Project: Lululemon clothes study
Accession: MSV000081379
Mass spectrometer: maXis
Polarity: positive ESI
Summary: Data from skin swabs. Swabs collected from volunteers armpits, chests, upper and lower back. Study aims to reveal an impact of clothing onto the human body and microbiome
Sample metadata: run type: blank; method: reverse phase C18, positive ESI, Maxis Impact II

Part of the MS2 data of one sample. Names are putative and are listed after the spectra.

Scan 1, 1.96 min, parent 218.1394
183.1014[999] [C10H15O3+] | 201.1134[209] [C10H17O4+] | 184.1061[132] | 165.0926[116] [C10H13O2+] | 99.0458[95] [C5H7O2+] | 209.0666[75] | 142.0822[72] | 85.0654[70] [C5H9O+] | 144.0850[70] | 127.1187[68]
Scan 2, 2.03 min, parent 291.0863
139.0384[999] [C7H7O3+] | 291.0875[703] [C15H15O6+ precursor] | 123.0447[483] [C7H7O2+] | 165.0550[420] [C9H9O3+] | 147.0444[189] [C9H7O2+] | 140.0443[159] | 207.0676[112] [C11H11O4+] | 137.0572[96] | 169.0521[84] | 179.0663[80]
Scan 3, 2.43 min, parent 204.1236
187.0976[999] [C9H15O4+] | 169.0870[305] [C9H13O3+] | 188.1025[244] | 141.0912[179] [C8H13O2+] | 123.0695[160] | 150.0652[160] | 141.1064[149] | 139.0742[141] [C8H11O2+] | 168.1104[103] | 151.0755[99] [C9H11O2+]
Scan 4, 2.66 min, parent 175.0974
175.0968[999] [C8H15O4+ precursor] | 157.0872[317] [C8H13O3+] | 111.0823[139] [C7H11O+] | 129.0930[72] | 87.0792[36] [C5H11O+] | 112.0854[36] | 141.0964[32] | 147.0481[31] | 157.0485[31] | 140.0823[30]
Scan 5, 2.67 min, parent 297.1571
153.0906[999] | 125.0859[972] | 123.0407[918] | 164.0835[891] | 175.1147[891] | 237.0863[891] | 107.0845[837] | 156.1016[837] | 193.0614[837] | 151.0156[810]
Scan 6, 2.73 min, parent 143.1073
125.0950[999] [C8H13O+] | 97.1020[516] [C7H13+] | 143.1063[437] [C8H15O2+ precursor] | 102.0547[161] | 107.0855[138] [C8H11+] | 125.1210[138] | 126.0983[134] | 83.0878[124] | 108.0924[115] | 97.0656[106] [C6H9O+]
Scan 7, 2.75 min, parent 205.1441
141.0915[999] [C8H13O2+] | 187.1326[458] [C10H19O3+] | 97.0665[287] [C6H9O+] | 142.0938[134] | 205.1459[100] [C10H21O4+ precursor] | 123.0801[84] [C8H11O+] | 95.0845[78] [C7H11+] | 188.1355[58] | 97.0950[44] | 98.0688[41]
Scan 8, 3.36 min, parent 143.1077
125.0968[999] [C8H13O+] | 143.1071[963] [C8H15O2+ precursor] | 97.1011[494] [C7H13+] | 126.0994[134] | 125.1394[120] | 83.0861[113] [C6H11+] | 84.9626[102] | 107.0832[102] | 125.9918[102] | 81.0708[84] [C6H9+]
Scan 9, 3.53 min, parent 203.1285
203.1285[999] [C10H19O4+ precursor] | 185.1159[345] [C10H17O3+] | 139.1105[224] [C9H15O+] | 121.1008[190] [C9H13+] | 87.0477[125] | 107.0846[119] [C8H11+] | 109.0721[95] | 98.1025[88] | 101.0595[88] [C5H9O2+] | 97.0638[85] [C6H9O+]
Scan 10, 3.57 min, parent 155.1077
155.1068[999] [C9H15O2+ precursor] | 95.0859[231] [C7H11+] | 137.0962[177] [C9H13O+] | 109.1022[157] [C8H13+] | 119.0849[94] [C9H11+] | 85.0282[86] [C4H5O2+] | 101.0598[45] [C5H9O2+] | 93.0706[38] [C7H9+] | 127.1126[33] [C8H15O+] | 96.0892[30]
Scan 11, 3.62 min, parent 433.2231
307.1704[999] [C21H23O2+] | 349.1776[454] [C23H25O3+] | 308.1734[401] | 107.0494[317] [C7H7O+] | 187.1129[255] [C13H15O+] | 131.0503[199] [C9H7O+] | 361.1801[195] [C24H25O3+] | 379.1924[194] [C24H27O4+] | 362.1828[141] | 213.1260[138] [C15H17O+]
Scan 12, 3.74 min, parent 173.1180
155.1069[999] [C9H15O2+] | 156.1103[173] | 137.0973[151] [C9H13O+] | 95.0857[132] [C7H11+] | 109.0976[117] | 173.1156[103] [C9H17O3+ precursor] | 119.0846[85] [C9H11+] | 127.1097[54] | 99.0793[51] [C6H11O+] | 136.0866[50]
Scan 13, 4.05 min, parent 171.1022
171.1022[999] [C9H15O3+ precursor] | 107.0854[263] [C8H11+] | 101.0251[209] [C4H5O3+] | 125.0964[191] [C8H13O+] | 111.0438[185] [C6H7O2+] | 153.0926[183] [C9H13O2+] | 135.0813[157] [C9H11O+] | 99.0442[115] [C5H7O2+] | 115.0383[71] [C5H7O3+] | 81.0700[65] [C6H9+]
Scan 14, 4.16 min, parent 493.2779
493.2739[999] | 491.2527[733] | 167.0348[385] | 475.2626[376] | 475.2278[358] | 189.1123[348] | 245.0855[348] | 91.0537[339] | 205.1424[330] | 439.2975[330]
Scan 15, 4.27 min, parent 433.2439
245.1381[999] [C12H21O5+] | 227.1280[739] [C12H19O4+] | 415.2315[510] [C21H35O8+] | 189.1133[277] [C9H17O4+] | 125.0946[255] [C8H13O+] | 397.2205[252] [C21H33O7+] | 228.1315[182] | 416.2326[151] | 97.1018[127] [C7H13+] | 246.1424[115]
Scan 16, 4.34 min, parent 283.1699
107.0504[999] [C7H7O+] | 283.1707[515] [C19H23O2+ precursor] | 189.1264[198] [C13H17O+] | 147.0807[98] [C10H11O+] | 133.0659[85] [C9H9O+] | 121.0695[84] | 227.1025[41] | 97.0658[38] | 95.0515[37] | 161.0924[36]
Scan 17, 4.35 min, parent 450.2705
415.2336[999] [C21H35O8+] | 227.1278[840] [C12H19O4+] | 245.1384[474] [C12H21O5+] | 125.0971[303] [C8H13O+] | 416.2366[295] | 171.1018[190] [C9H15O3+] | 228.1362[171] | 397.2245[165] [C21H33O7+] | 189.1134[119] [C9H17O4+] | 398.2212[107] [C20H32NO7+]
Scan 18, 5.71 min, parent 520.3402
520.3420[999] [C26H51NO7P+ precursor] | 184.0713[622] [C5H15NO4P+] | 518.3868[405] | 498.4549[355] | 104.1076[319] [C5H14NO+] | 151.1185[297] | 255.0809[282] | 235.0150[268] | 509.7492[268] | 342.2761[261]
Scan 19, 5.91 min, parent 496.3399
496.3386[999] [C24H51NO7P+ precursor] | 184.0725[640] [C5H15NO4P+] | 104.1068[133] [C5H14NO+] | 479.3221[81] | 105.1097[71] | 185.0811[65] [C9H13O4+] | 478.3291[60] [C24H49NO6P+] | 184.1082[54] [C6H19NO3P+] | 167.1073[52] [C10H15O2+] | 228.1297[52]
Scan 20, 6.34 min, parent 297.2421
279.2332[999] [C18H31O2+] | 251.2349[335] [C17H31O+] | 297.2393[310] [C18H33O3+ precursor] | 95.0860[288] [C7H11+] | 169.1205[265] [C10H17O2+] | 123.1160[210] [C9H15+] | 195.1784[184] | 263.0781[170] | 109.1000[147] [C8H13+] | 169.2069[140]

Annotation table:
1 (218.1394): The ion is C10H20NO4+. Estimated probability 0.90.
2 (291.0863): Formula C15H14O6, ion [M+H]+. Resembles epicatechin (Oc1cc(O)c2c(c1)OC(c1ccc(O)c(O)c1)C(O)C2) but not peak for peak; possibly an isomer. Ambiguous: 3`,4,4`,5,7-Pentahydroxyflavan (Oc1cc(O)c2c(c1)OC(c1ccc(O)c(O)c1)CC2O) fits too.
3 (204.1236): C9H18NO4+; most likely C9H14O4 as [M+NH4]+. No structure assigned.
Possible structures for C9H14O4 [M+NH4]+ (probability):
5-(2-Methylpropyl)tetrahydro-2-oxo-3-furancarboxylic acid, CC(C)CC1CC(C(=O)O)C(=O)O1: 0.11
5-Butyltetrahydro-2-oxo-3-furancarboxylic acid, CCCCC1CC(C(=O)O)C(=O)O1: 0.05
3-(Carboxymethyl)-2,2-dimethylcyclobutanecarboxylic acid, CC1(C)C(CC(=O)O)CC1C(=O)O: 0.03
4-butyl-5-oxooxolane-2-carboxylic acid, CCCCC1CC(C(=O)O)OC1=O: 0.03
not listed: 0.78
4 (175.0974): C8H15O4+; most likely C8H14O4 as [M+H]+. No structure assigned.
5 (297.1571): Not annotated.
6 (143.1073): C8H15O2+; most likely C8H14O2 as [M+H]+. No structure assigned.
Possible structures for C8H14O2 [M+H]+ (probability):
CCCC1CCCC(=O)O1: 0.20
gamma-Octanolactone, CCCCC1CCC(=O)O1: 0.12
not listed: 0.68
7 (205.1441): C10H21O4+; most likely C10H20O4 as [M+H]+. No structure assigned.
8 (143.1077): C8H15O2+; most likely C8H14O2 as [M+H]+. No structure assigned. Estimated probability 0.96.
Possible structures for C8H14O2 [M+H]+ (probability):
CCCC1CCCC(=O)O1: 0.21
gamma-Octanolactone, CCCCC1CCC(=O)O1: 0.12
not listed: 0.67
9 (203.1285): C10H19O4+; most likely C10H18O4 as [M+H]+. No structure assigned.
Possible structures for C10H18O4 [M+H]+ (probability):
Sebacic acid, O=C(O)CCCCCCCCC(=O)O: 0.30
not listed: 0.70
10 (155.1077): The ion is C9H15O2+.
11 (433.2231): C24H33O7+; most likely C24H32O7 as [M+H]+. No structure assigned.
12 (173.1180): C9H17O3+; most likely C9H16O3 as [M+H]+. No structure assigned.
Possible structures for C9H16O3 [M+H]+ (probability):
4-oxononanoic acid, CCCCCC(=O)CCC(=O)O: 0.20
6-(2-hydroxybutyl)oxan-2-one, CCC(O)CC1CCCC(=O)O1: 0.06
not listed: 0.74
13 (171.1022): The ion is C9H15O3+. Estimated probability 1.00.
14 (493.2779): No annotation.
15 (433.2439): Tentative composition C21H37O9+.
16 (283.1699): The ion is C19H23O2+.
Possible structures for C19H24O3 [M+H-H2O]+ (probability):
Centrolobol, Oc1ccc(CCCCC(O)CCc2ccc(O)cc2)cc1: 0.10
not listed: 0.90
17 (450.2705): Tentative composition C21H40NO9+.
18 (520.3402): Level 3: LPC 18:2 | C26H50NO7P | [M+H]+.
19 (496.3399): lysophosphatidylcholine; LPC 16:0; C24H50NO7P; [M+H]+.
20 (297.2421): The ion is C18H33O3+.
